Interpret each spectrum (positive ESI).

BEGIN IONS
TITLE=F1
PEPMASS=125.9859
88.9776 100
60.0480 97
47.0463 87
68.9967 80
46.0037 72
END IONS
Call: No annotation. RT = 9.8 min CE 50.

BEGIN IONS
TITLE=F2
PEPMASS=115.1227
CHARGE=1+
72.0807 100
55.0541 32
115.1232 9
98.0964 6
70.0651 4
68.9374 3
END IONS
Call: Likely formula C6H14N2 ([M+H]+, ion C6H15N2+). RT = 9.8 min CE 50.
Assigned peaks: 115.1232 = precursor; 98.0964 = C6H12N+ loss of NH3; 72.0807 = C4H10N+ loss of C2H5N; 55.0541 = C4H7+ loss of C2H8N2
Structure candidates for C6H14N2 [M+H]+, most likely first: 5% 2,4,5-trimethylimidazolidine, CC1NC(C)C(C)N1; 4% 2-methyl-1,3-diazepane, CC1NCCCCN1; 4% N'-ethenylbutane-1,4-diamine, C=CNCCCCN; 3% 2-(aziridin-1-yl)-2-methylpropan-1-amine, CC(C)(CN)N1CC1; 84% none of these

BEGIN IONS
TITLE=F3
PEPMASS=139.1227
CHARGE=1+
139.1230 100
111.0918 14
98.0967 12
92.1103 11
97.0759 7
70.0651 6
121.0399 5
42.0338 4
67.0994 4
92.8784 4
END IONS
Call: Composition C8H15N2+; not identified further. RT = 9.8 min CE 50.
Assigned peaks: 139.1230 = precursor; 111.0918 = C6H11N2+ loss of C2H4; 98.0967 = C6H12N+ loss of C2H3N; 97.0759 = C5H9N2+ loss of C3H6; 70.0651 = C4H8N+ loss of C4H7N; 42.0338 = C2H4N+ loss of C6H11N

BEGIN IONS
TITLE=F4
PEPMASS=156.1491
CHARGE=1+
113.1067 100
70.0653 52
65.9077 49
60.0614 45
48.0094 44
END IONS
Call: Composition C8H18N3+; not identified further. RT = 9.9 min CE 50.
Assigned peaks: 113.1067 = C6H13N2+ loss of C2H5N; 70.0653 = C4H8N+ loss of C4H10N2

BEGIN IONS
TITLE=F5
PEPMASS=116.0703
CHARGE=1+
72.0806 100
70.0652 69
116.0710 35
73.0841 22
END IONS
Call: Likely formula C5H9NO2 ([M+H]+, ion C5H10NO2+). RT = 10.0 min CE 50.
Assigned peaks: 116.0710 = precursor; 72.0806 = C4H10N+ loss of CO2; 70.0652 = C4H8N+ loss of CH2O2
Structure candidates for C5H9NO2 [M+H]+, most likely first: 31% Proline, O=C(O)C1CCCN1; 5% 2-imino-3-methylbutanoic acid, CC(C)C(=N)C(=O)O; 4% 2-iminopentanoic acid, CCCC(=N)C(=O)O; 60% none of these

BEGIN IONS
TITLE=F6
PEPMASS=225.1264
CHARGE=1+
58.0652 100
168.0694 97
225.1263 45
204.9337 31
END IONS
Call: Composition C8H21N2O3S+; not identified further. RT = 10.2 min CE 50.
Assigned peaks: 225.1263 = precursor; 168.0694 = C5H14NO3S+ loss of C3H7N; 58.0652 = C3H8N+

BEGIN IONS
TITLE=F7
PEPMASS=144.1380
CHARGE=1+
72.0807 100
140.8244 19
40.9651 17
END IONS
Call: Composition C8H18NO+; not identified further. RT = 10.6 min CE 50.
Assigned peaks: 72.0807 = C4H10N+ loss of C4H8O

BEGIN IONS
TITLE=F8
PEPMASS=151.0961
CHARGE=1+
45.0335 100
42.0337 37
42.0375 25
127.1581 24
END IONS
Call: Composition C6H15O4+; not identified further. RT = 11.0 min CE 50.
Assigned peaks: 45.0335 = C2H5O+
Structure candidates for C6H14O4 [M+H]+, most likely first: 29% Triethylene glycol, OCCOCCOCCO; 71% none of these

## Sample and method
MS platform: Thermo Orbitrap Exploris 240
Run details: run type: blank
Data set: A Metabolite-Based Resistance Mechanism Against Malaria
